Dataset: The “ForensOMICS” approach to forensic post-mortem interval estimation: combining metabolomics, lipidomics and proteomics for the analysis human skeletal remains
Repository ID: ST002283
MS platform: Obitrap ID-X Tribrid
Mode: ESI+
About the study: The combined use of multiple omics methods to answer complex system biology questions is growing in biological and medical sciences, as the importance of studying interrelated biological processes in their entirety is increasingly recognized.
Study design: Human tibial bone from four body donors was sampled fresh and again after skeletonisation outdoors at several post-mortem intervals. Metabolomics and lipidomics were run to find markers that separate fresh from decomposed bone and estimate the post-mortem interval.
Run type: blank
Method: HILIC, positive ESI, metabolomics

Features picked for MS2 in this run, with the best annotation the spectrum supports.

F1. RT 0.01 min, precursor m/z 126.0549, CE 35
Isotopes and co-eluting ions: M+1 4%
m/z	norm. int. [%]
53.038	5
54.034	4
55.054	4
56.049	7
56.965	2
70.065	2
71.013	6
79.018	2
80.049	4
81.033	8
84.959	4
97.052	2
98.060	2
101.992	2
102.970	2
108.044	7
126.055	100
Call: Composition C6H8NO2+; not identified further. (p = 1.00).
Peak assignments: 53.038 = C4H5+ (C2H3NO2 lost); 54.034 = C3H4N+ (C3H4O2 lost); 55.054 = C4H7+ (C2HNO2 lost); 56.049 = C3H6N+ (C3H2O2 lost); 70.065 = C4H8N+ (C2O2 lost); 71.013 = C3H3O2+ (C3H5N lost); 79.018 = C5H3O+ (CH5NO lost); 80.049 = C5H6N+ (CH2O2 lost); 81.033 = C5H5O+ (CH3NO lost); 98.060 = C5H8NO+ (CO lost); 108.044 = C6H6NO+ (H2O lost); 126.055 = C6H8NO2+ (precursor)

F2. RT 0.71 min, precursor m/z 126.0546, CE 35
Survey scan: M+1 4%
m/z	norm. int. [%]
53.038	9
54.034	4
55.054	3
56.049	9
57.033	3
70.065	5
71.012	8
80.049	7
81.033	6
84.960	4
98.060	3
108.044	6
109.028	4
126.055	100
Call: Composition C6H8NO2+; not identified further. (p = 1.00).
Peak assignments: 53.038 = C4H5+ (C2H3NO2 lost); 54.034 = C3H4N+ (C3H4O2 lost); 55.054 = C4H7+ (C2HNO2 lost); 56.049 = C3H6N+ (C3H2O2 lost); 57.033 = C3H5O+ (C3H3NO lost); 70.065 = C4H8N+ (C2O2 lost); 71.012 = C3H3O2+ (C3H5N lost); 80.049 = C5H6N+ (CH2O2 lost); 81.033 = C5H5O+ (CH3NO lost); 98.060 = C5H8NO+ (CO lost); 108.044 = C6H6NO+ (H2O lost); 109.028 = C6H5O2+ (NH3 lost); 126.055 = C6H8NO2+ (precursor)

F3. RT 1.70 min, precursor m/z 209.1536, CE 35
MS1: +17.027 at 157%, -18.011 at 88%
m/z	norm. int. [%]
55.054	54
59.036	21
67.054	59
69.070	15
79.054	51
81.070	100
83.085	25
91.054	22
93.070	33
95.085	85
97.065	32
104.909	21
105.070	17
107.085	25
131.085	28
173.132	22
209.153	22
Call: Composition C13H21O2+; not identified further. (p = 1.00).
Peak assignments: 55.054 = C4H7+; 67.054 = C5H7+; 69.070 = C5H9+; 79.054 = C6H7+; 81.070 = C6H9+; 83.085 = C6H11+; 91.054 = C7H7+; 93.070 = C7H9+; 95.085 = C7H11+; 97.065 = C6H9O+; 105.070 = C8H9+; 107.085 = C8H11+; 131.085 = C10H11+ (C3H10O2 lost); 173.132 = C13H17+ (2 H2O lost); 209.153 = C13H21O2+ (precursor)

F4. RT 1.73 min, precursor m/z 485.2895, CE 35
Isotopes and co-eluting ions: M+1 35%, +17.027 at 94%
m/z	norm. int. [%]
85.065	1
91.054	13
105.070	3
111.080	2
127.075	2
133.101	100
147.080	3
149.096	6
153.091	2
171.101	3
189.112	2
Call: Level 3: C29H40O6 | [M+H]+ | CCCc1ccc(C2OC(C(O)CO)C3OC(c4ccc(CCC)cc4)OC(CCC)C3O2)cc1 or isomer. Belongs to Benzene and substituted derivatives.
Peak assignments: 91.054 = C7H7+; 105.070 = C8H9+; 111.080 = C7H11O+; 133.101 = C10H13+; 147.080 = C10H11O+; 149.096 = C10H13O+; 153.091 = C9H13O2+

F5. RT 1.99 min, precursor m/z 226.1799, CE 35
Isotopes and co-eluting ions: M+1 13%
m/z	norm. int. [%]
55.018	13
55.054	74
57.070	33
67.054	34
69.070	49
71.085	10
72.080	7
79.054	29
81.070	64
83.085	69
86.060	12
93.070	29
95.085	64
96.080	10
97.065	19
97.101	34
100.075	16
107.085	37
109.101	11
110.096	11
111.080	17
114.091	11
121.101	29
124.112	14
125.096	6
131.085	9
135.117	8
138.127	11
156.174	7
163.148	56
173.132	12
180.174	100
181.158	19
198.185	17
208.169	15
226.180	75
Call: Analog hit: FA 13:1;O2 | [M+H-H2O]+ | delta -0.9840 | +HN -O. Ion formula C13H24NO2+. Most simply O replaced by NH (such as acid to amide), position undetermined. Treat the relationship as a lead only.
Peak assignments: 55.018 = C3H3O+; 55.054 = C4H7+; 57.070 = C4H9+; 67.054 = C5H7+; 69.070 = C5H9+; 71.085 = C5H11+; 72.080 = C4H10N+; 79.054 = C6H7+; 81.070 = C6H9+; 83.085 = C6H11+; 93.070 = C7H9+; 95.085 = C7H11+; 96.080 = C6H10N+; 97.065 = C6H9O+; 97.101 = C7H13+; 100.075 = C5H10NO+; 107.085 = C8H11+; 109.101 = C8H13+; 110.096 = C7H12N+; 111.080 = C7H11O+; 114.091 = C6H12NO+; 121.101 = C9H13+; 124.112 = C8H14N+; 125.096 = C8H13O+; 135.117 = C10H15+ (C3H9NO2 lost); 138.127 = C9H16N+ (C4H8O2 lost); 163.148 = C12H19+ (CH5NO2 lost); 180.174 = C12H22N+ (CH2O2 lost); 181.158 = C12H21O+ (CH3NO lost); 226.180 = C13H24NO2+ (precursor)

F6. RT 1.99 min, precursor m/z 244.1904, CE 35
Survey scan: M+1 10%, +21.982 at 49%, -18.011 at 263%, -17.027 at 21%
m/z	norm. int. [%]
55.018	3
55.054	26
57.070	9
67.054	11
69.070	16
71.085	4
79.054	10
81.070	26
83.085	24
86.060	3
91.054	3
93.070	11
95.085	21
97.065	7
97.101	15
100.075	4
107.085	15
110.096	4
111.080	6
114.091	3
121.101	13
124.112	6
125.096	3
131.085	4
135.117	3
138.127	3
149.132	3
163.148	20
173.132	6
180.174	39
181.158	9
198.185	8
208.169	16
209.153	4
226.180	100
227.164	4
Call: Likely formula C13H25NO3 ([M+H]+, ion C13H26NO3+). Likely class: Fatty Acyls. (p = 0.97).
Peak assignments: 55.054 = C4H7+; 57.070 = C4H9+; 67.054 = C5H7+; 69.070 = C5H9+; 79.054 = C6H7+; 81.070 = C6H9+; 83.085 = C6H11+; 93.070 = C7H9+; 95.085 = C7H11+; 97.065 = C6H9O+; 97.101 = C7H13+; 100.075 = C5H10NO+; 107.085 = C8H11+; 111.080 = C7H11O+; 121.101 = C9H13+; 124.112 = C8H14N+; 131.085 = C10H11+; 163.148 = C12H19+ (CH7NO3 lost); 173.132 = C13H17+ (H9NO3 lost); 180.174 = C12H22N+ (CH2O2 + H2O lost); 181.158 = C12H21O+ (CH5NO2 lost); 198.185 = C12H24NO+ (CH2O2 lost); 208.169 = C13H22NO+ (2 H2O lost); 226.180 = C13H24NO2+ (H2O lost)
Chance of each structure for C13H25NO3 [M+H]+: 13-amino-13-oxotridecanoic acid, NC(=O)CCCCCCCCCCCC(=O)O (in silico), p=0.21; not listed, p=0.79

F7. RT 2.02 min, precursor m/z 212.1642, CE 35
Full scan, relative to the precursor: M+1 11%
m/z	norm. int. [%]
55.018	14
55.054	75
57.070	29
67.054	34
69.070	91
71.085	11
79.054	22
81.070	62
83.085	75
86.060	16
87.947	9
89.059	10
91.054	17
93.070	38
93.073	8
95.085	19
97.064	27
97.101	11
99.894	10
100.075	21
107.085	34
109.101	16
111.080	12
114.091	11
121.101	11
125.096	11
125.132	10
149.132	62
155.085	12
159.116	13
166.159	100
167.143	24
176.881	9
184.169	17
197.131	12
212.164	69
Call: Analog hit: Dodecanedioic acid | O=C(O)CCCCCCCCCCC(=O)O | [M+H-H2O]+ | delta -0.9840 | +HN -O. Ion formula C12H22NO2+. The link is tentative.
Peak assignments: 55.054 = C4H7+; 57.070 = C4H9+; 67.054 = C5H7+; 69.070 = C5H9+; 71.085 = C5H11+; 79.054 = C6H7+; 81.070 = C6H9+; 83.085 = C6H11+; 91.054 = C7H7+; 93.070 = C7H9+; 95.085 = C7H11+; 97.064 = C6H9O+; 97.101 = C7H13+; 107.085 = C8H11+; 109.101 = C8H13+; 111.080 = C7H11O+; 114.091 = C6H12NO+ (C6H10O lost); 121.101 = C9H13+ (C3H9NO2 lost); 125.096 = C8H13O+ (C4H9NO lost); 125.132 = C9H17+ (C3H5NO2 lost); 149.132 = C11H17+ (CH5NO2 lost); 159.116 = C12H15+ (2 H2O + NH3 lost); 166.159 = C11H20N+ (CH2O2 lost); 167.143 = C11H19O+ (CH3NO lost); 212.164 = C12H22NO2+ (precursor)

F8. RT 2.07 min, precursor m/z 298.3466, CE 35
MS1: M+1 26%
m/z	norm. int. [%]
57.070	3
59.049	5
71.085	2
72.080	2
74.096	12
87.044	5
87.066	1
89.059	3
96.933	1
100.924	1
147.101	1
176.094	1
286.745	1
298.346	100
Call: Composition C20H44N+; not identified further. Likely class: Organonitrogen compounds. (p = 0.93).
Peak assignments: 57.070 = C4H9+; 71.085 = C5H11+; 72.080 = C4H10N+; 74.096 = C4H12N+; 298.346 = C20H44N+ (precursor)

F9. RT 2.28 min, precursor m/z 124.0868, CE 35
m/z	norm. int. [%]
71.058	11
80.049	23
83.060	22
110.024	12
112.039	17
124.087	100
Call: Composition C6H10N3+; not identified further. (p = 0.98).
Peak assignments: 80.049 = C5H6N+ (CH4N2 lost); 83.060 = C4H7N2+ (C2H3N lost); 124.087 = C6H10N3+ (precursor)

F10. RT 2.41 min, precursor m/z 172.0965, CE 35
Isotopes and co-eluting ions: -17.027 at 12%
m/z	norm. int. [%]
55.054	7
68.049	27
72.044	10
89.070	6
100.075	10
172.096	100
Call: Composition C8H14NO3+; not identified further. (p = 0.99).
Peak assignments: 55.054 = C4H7+; 68.049 = C4H6N+; 72.044 = C3H6NO+; 100.075 = C5H10NO+ (C3H4O2 lost); 172.096 = C8H14NO3+ (precursor)

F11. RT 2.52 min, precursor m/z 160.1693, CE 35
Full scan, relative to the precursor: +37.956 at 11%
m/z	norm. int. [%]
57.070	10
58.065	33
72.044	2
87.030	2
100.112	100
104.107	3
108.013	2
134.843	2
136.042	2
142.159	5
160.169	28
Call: Likely formula C9H21NO ([M+H]+, ion C9H22NO+). (p = 0.98).
Peak assignments: 57.070 = C4H9+; 58.065 = C3H8N+; 100.112 = C6H14N+ (C3H8O lost); 142.159 = C9H20N+ (H2O lost); 160.169 = C9H22NO+ (precursor)
Chance of each structure for C9H21NO [M+H]+: 4-[butyl(methyl)amino]butan-2-ol, CCCCN(C)CCC(C)O (in silico), p=0.15; not listed, p=0.85

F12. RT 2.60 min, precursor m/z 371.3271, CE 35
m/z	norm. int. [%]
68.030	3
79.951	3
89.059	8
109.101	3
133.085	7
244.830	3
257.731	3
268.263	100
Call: Composition C21H43N2O3+; not identified further. (p = 0.99).
Peak assignments: 268.263 = C17H34NO+

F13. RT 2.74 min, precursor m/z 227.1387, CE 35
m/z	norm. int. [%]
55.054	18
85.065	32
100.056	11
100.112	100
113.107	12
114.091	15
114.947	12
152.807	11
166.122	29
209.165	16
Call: Likely formula C11H18N2O3 ([M+H]+, ion C11H19N2O3+). (p = 0.91).
Peak assignments: 55.054 = C4H7+; 85.065 = C5H9O+; 100.112 = C6H14N+; 113.107 = C6H13N2+; 114.091 = C6H12NO+; 166.122 = C10H16NO+ (CH3NO2 lost)

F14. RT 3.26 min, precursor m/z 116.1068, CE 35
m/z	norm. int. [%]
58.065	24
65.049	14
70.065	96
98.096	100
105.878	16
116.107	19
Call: Composition C6H14NO+; not identified further. (p = 1.00).
Peak assignments: 58.065 = C3H8N+ (C3H6O lost); 70.065 = C4H8N+ (C2H6O lost); 98.096 = C6H12N+ (H2O lost); 116.107 = C6H14NO+ (precursor)

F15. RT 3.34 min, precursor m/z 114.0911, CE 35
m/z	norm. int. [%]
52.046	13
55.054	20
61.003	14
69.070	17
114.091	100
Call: Composition C6H12NO+; not identified further. (p = 0.98).
Peak assignments: 55.054 = C4H7+ (C2H5NO lost); 69.070 = C5H9+ (CH3NO lost); 114.091 = C6H12NO+ (precursor)

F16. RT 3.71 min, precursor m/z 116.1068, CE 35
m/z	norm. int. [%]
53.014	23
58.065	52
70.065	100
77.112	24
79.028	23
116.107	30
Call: Composition C6H14NO+; not identified further. (p = 0.99).
Peak assignments: 58.065 = C3H8N+ (C3H6O lost); 70.065 = C4H8N+ (C2H6O lost); 116.107 = C6H14NO+ (precursor)

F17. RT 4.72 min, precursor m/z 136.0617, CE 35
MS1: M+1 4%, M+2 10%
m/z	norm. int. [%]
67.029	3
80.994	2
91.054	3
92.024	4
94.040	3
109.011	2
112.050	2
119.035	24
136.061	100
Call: Composition C5H6N5+; not identified further. Likely class: Imidazopyrimidines. (p = 1.00).
Peak assignments: 67.029 = C3H3N2+ (C2H3N3 lost); 92.024 = C4H2N3+ (CH4N2 lost); 94.040 = C4H4N3+ (CH2N2 lost); 119.035 = C5H3N4+ (NH3 lost); 136.061 = C5H6N5+ (precursor)

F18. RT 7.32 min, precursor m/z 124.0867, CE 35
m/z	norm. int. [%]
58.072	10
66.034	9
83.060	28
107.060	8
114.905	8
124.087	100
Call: Composition C6H10N3+; not identified further. (p = 1.00).
Peak assignments: 66.034 = C4H4N+ (C2H6N2 lost); 83.060 = C4H7N2+ (C2H3N lost); 107.060 = C6H7N2+ (NH3 lost); 124.087 = C6H10N3+ (precursor)
